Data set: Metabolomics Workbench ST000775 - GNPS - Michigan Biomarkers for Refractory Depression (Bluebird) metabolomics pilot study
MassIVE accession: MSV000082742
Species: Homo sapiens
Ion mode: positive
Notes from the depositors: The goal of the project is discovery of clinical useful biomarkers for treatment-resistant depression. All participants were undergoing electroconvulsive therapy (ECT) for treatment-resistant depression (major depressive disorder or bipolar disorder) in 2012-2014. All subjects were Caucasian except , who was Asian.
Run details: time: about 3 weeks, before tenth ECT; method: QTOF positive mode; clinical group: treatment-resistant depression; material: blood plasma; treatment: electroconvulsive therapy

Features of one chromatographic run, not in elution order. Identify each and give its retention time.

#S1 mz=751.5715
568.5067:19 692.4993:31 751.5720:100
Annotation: Lipid SM 36:2;O2 (C41H81N2O6P, [M+Na]+); chains and positions are not fixed. RT 6.1 min.
Peaks:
  692.4993 C38H72NNaO6P+ (loss of C3H9N)
  751.5720 C41H81N2NaO6P+ precursor

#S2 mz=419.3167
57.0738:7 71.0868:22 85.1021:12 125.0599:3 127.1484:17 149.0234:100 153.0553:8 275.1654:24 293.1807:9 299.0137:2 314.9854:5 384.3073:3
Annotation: [M+H]+ of C26H42O4. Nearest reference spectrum Bis(3,5,5-trimethylhexyl) phthalate, CC(CCOC(=O)c1ccccc1C(=O)OCCC(C)CC(C)(C)C)CC(C)(C)C; the fit is partial, so an isomer is as likely. RT 5.0 min.
Peaks:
  85.1021 C6H13+
  127.1484 C9H19+
  149.0234 C8H5O3+
  275.1654 C17H23O3+

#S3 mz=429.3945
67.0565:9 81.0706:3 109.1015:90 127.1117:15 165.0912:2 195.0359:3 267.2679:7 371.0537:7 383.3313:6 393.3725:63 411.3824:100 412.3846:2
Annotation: Likely formula C26H52O4 ([M+H]+, ion C26H53O4+). RT 4.7 min.
Peaks:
  109.1015 C8H13+
  127.1117 C8H15O+
  267.2679 C18H35O+
  393.3725 C26H49O2+ (loss of 2 H2O)
  411.3824 C26H51O3+ (loss of H2O)

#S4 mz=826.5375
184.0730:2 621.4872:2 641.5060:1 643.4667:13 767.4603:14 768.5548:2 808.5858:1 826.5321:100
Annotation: Likely formula C46H78NO8P ([M+Na]+, ion C46H78NNaO8P+). Likely class: Glycerophospholipids. RT 5.8 min.
Peaks:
  767.4603 C43H69NaO8P+ (loss of C3H9N)
  826.5321 C46H78NNaO8P+ precursor

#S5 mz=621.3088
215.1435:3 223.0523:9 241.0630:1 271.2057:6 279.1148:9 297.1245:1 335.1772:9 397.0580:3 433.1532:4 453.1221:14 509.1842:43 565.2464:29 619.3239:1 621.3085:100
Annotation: Likely formula C33H50O7P2 ([M+H]+, ion C33H51O7P2+). RT 4.8 min.
Candidates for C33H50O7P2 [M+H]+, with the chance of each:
  CC(C)(C)c1ccc(OP2OCC3(CO2)COP(=O)(Oc2ccc(C(C)(C)C)cc2C(C)(C)C)OC3)c(C(C)(C)C)c1 (0.30)
  CC(C)(C)c1ccc(OP2(=O)OCC3(CO2)COP(=O)(c2ccc(C(C)(C)C)cc2C(C)(C)C)OC3)c(C(C)(C)C)c1 (in silico) (0.04)
  something else (0.66)
Peaks:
  215.1435 C15H19O+
  223.0523 C11H12O3P+
  271.2057 C19H27O+
  279.1148 C15H20O3P+
  433.1532 C19H31O7P2+
  453.1221 C21H27O7P2+
  509.1842 C25H35O7P2+
  565.2464 C29H43O7P2+ (loss of C4H8)
  621.3085 C33H51O7P2+ precursor

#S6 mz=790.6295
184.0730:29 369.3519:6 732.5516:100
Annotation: Composition C44H89NO8P+; not identified further. RT 6.2 min.
Peaks:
  184.0730 C5H15NO4P+
  369.3519 C27H45+
  732.5516 C40H79NO8P+ (loss of C4H10)

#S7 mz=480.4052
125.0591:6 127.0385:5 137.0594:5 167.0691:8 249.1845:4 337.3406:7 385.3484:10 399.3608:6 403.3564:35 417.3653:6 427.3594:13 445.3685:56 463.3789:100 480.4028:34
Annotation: Composition C29H54NO4+; not identified further. RT 5.0 min.
Peaks:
  125.0591 C7H9O2+
  127.0385 C6H7O3+
  137.0594 C8H9O2+
  385.3484 C27H45O+ (loss of C2H9NO3)
  399.3608 C28H47O+ (loss of CH7NO3)
  403.3564 C27H47O2+ (loss of C2H7NO2)
  427.3594 C29H47O2+ (loss of 2 H2O + NH3)
  445.3685 C29H49O3+ (loss of H2O + NH3)
  463.3789 C29H51O4+ (loss of NH3)
  480.4028 C29H54NO4+ precursor

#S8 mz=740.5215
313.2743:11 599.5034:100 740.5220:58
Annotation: Composition C41H75NO8P+; not identified further. RT 6.5 min.
Peaks:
  313.2743 C19H37O3+
  599.5034 C39H67O4+
  740.5220 C41H75NO8P+ precursor

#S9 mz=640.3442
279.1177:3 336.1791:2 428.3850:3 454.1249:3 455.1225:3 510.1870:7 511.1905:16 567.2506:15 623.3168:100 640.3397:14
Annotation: Level 4: C29H51N3O11 | [M+Na]+. RT 5.1 min.
Peaks:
  511.1905 C21H32N2NaO11+
  567.2506 C25H40N2NaO11+ (loss of C4H11N)
  623.3168 C29H48N2NaO11+ (loss of NH3)
  640.3397 C29H51N3NaO11+ precursor

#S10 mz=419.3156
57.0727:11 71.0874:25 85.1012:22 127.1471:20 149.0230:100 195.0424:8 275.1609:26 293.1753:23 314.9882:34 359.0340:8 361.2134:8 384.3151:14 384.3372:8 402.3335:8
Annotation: Likely formula C26H42O4 ([M+H]+, ion C26H43O4+). RT 4.5 min.
Candidates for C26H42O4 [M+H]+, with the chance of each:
  Diisononyl phthalate, CC(C)CCCCCCOC(=O)c1ccccc1C(=O)OCCCCCCC(C)C (0.28)
  Bis(3,5,5-trimethylhexyl) phthalate, CC(CCOC(=O)c1ccccc1C(=O)OCCC(C)CC(C)(C)C)CC(C)(C)C (0.09)
  bis(4,5,5-trimethylhexyl) benzene-1,2-dicarboxylate, CC(CCCOC(=O)c1ccccc1C(=O)OCCCC(C)C(C)(C)C)C(C)(C)C (0.05)
  bis(4,6-dimethylheptyl) benzene-1,2-dicarboxylate, CC(C)CC(C)CCCOC(=O)c1ccccc1C(=O)OCCCC(C)CC(C)C (0.04)
  something else (0.54)
Peaks:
  85.1012 C6H13+
  149.0230 C8H5O3+
  293.1753 C17H25O4+

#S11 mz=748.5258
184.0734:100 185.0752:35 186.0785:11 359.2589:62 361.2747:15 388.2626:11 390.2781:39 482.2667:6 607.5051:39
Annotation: Composition C43H75NO7P+; not identified further. Likely class: Glycerophospholipids. RT 6.5 min.
Peaks:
  184.0734 C5H15NO4P+
  359.2589 C23H35O3+
  361.2747 C23H37O3+
  482.2667 C25H41NO6P+

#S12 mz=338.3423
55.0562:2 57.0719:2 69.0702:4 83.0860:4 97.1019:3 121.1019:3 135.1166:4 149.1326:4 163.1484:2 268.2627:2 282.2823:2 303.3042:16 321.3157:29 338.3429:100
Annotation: Composition C22H44NO+; not identified further. Likely class: Fatty Acyls. RT 4.6 min.
Peaks:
  69.0702 C5H9+
  83.0860 C6H11+
  97.1019 C7H13+
  121.1019 C9H13+
  135.1166 C10H15+
  149.1326 C11H17+
  163.1484 C12H19+
  268.2627 C17H34NO+ (loss of C5H10)
  303.3042 C22H39+ (loss of H2O + NH3)
  321.3157 C22H41O+ (loss of NH3)
  338.3429 C22H44NO+ precursor

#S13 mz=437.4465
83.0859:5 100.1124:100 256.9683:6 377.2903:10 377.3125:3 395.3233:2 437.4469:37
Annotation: Likely formula C28H56N2O ([M+H]+, ion C28H57N2O+). RT 4.6 min.
Peaks:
  83.0859 C6H11+
  100.1124 C6H14N+
  437.4469 C28H57N2O+ precursor

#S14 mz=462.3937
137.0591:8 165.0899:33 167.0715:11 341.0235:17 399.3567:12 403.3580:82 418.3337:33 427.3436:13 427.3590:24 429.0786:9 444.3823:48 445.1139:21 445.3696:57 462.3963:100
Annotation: Composition C29H52NO3+; not identified further. RT 4.0 min.
Peaks:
  137.0591 C8H9O2+
  167.0715 C9H11O3+
  403.3580 C27H47O2+ (loss of C2H5NO)
  418.3337 C26H44NO3+ (loss of C3H8)
  427.3590 C29H47O2+ (loss of H2O + NH3)
  444.3823 C29H50NO2+ (loss of H2O)
  445.3696 C29H49O3+ (loss of NH3)
  462.3963 C29H52NO3+ precursor

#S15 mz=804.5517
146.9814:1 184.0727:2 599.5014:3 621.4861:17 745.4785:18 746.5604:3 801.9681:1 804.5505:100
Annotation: Likely formula C44H80NO8P ([M+Na]+, ion C44H80NNaO8P+). RT 6.0 min.
Peaks:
  146.9814 C2H5NaO4P+
  745.4785 C41H71NaO8P+ (loss of C3H9N)
  804.5505 C44H80NNaO8P+ precursor

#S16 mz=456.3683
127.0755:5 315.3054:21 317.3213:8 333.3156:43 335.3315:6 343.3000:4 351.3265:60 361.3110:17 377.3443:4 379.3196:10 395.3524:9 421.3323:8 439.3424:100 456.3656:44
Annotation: Likely formula C26H46O5 ([M+NH4]+, ion C26H50NO5+). Likely class: Fatty Acyls. RT 4.1 min.
Candidates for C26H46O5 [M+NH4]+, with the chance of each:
  CCCCCCCCCCCCCCCCCC=C1CC(CO)(COC(C)=O)OC1=O (0.46)
  something else (0.54)
Peaks:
  127.0755 C7H11O2+
  315.3054 C23H39+
  317.3213 C23H41+
  333.3156 C23H41O+
  335.3315 C23H43O+
  351.3265 C23H43O2+
  361.3110 C24H41O2+ (loss of C2H9NO3)
  377.3443 C25H45O2+ (loss of CH5NO3)
  379.3196 C24H43O3+ (loss of C2H7NO2)
  395.3524 C25H47O3+ (loss of CH3NO2)
  421.3323 C26H45O4+ (loss of H2O + NH3)
  439.3424 C26H47O5+ (loss of NH3)
  456.3656 C26H50NO5+ precursor

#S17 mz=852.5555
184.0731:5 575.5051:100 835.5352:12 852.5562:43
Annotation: Likely formula C43H79O13P ([M+NH4]+, ion C43H83NO13P+). RT 5.3 min.
Peaks:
  184.0731 C5H15NO4P+
  575.5051 C37H67O4+
  835.5352 C43H80O13P+ (loss of NH3)
  852.5562 C43H83NO13P+ precursor

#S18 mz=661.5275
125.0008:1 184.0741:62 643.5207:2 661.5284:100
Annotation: [M+H]+ of SM 31:1;O2, C36H73N2O6P (rule-based lipid annotation). RT 4.8 min.
Peaks:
  184.0741 C5H15NO4P+
  661.5284 C36H74N2O6P+ precursor

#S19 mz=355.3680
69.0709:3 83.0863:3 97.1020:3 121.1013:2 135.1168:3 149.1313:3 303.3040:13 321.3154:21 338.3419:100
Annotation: Tentative composition C22H47N2O+. RT 4.6 min.
Peaks:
  338.3419 C22H44NO+ (loss of NH3)

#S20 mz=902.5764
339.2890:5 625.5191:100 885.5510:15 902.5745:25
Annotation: Fragments are those of a phosphatidylinositol. Mass fits PI 38:5, C47H81O13P, as [M+NH4]+. RT 5.5 min.
Peaks:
  339.2890 C21H39O3+
  885.5510 C47H82O13P+ (loss of NH3)
  902.5745 C47H85NO13P+ precursor

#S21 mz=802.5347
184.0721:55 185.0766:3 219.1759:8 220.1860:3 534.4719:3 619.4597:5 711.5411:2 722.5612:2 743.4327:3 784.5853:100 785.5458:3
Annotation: phosphatidylcholine; PC 38:8; C46H76NO8P; [M+H]+. RT 5.1 min.
Peaks:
  219.1759 C15H23O+

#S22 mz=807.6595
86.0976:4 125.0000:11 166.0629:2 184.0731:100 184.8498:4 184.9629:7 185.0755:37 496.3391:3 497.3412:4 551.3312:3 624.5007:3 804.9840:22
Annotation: Lipid PC 36:0 (C44H88NO8P, [M+NH4]+); chains and positions are not fixed. RT 6.2 min.
Peaks:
  125.0000 C2H6O4P+
  184.0731 C5H15NO4P+

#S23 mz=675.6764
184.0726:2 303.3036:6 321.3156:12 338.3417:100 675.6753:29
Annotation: Composition C44H87N2O2+; not identified further. Likely class: Fatty Acyls. RT 4.6 min.
Peaks:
  303.3036 C22H39+
  321.3156 C22H41O+
  338.3417 C22H44NO+
  675.6753 C44H87N2O2+ precursor

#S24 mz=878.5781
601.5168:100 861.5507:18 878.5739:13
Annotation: Likely formula C45H81O13P ([M+NH4]+, ion C45H85NO13P+). RT 5.5 min.
Peaks:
  601.5168 C39H69O4+
  861.5507 C45H82O13P+ (loss of NH3)
  878.5739 C45H85NO13P+ precursor

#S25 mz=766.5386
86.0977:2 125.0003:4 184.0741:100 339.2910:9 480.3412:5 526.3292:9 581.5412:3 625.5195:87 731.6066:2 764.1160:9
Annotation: Composition C43H77NO8P+; not identified further. RT 6.5 min.
Peaks:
  125.0003 C2H6O4P+
  184.0741 C5H15NO4P+
  339.2910 C21H39O3+
  526.3292 C28H49NO6P+
  625.5195 C41H69O4+

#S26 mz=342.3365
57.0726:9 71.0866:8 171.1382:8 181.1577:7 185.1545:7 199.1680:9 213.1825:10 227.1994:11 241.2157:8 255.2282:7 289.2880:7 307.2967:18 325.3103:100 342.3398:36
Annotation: Composition C21H44NO2+; not identified further. RT 4.1 min.
Candidates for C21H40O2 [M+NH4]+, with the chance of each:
  10-[(1R,2S)-2-octylcyclopropyl]decanoic acid, CCCCCCCCC1CC1CCCCCCCCCC(=O)O (0.10)
  something else (0.90)
Peaks:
  71.0866 C5H11+
  171.1382 C10H19O2+
  185.1545 C11H21O2+
  241.2157 C15H29O2+
  289.2880 C21H37+ (loss of 2 H2O + NH3)
  325.3103 C21H41O2+ (loss of NH3)
  342.3398 C21H44NO2+ precursor
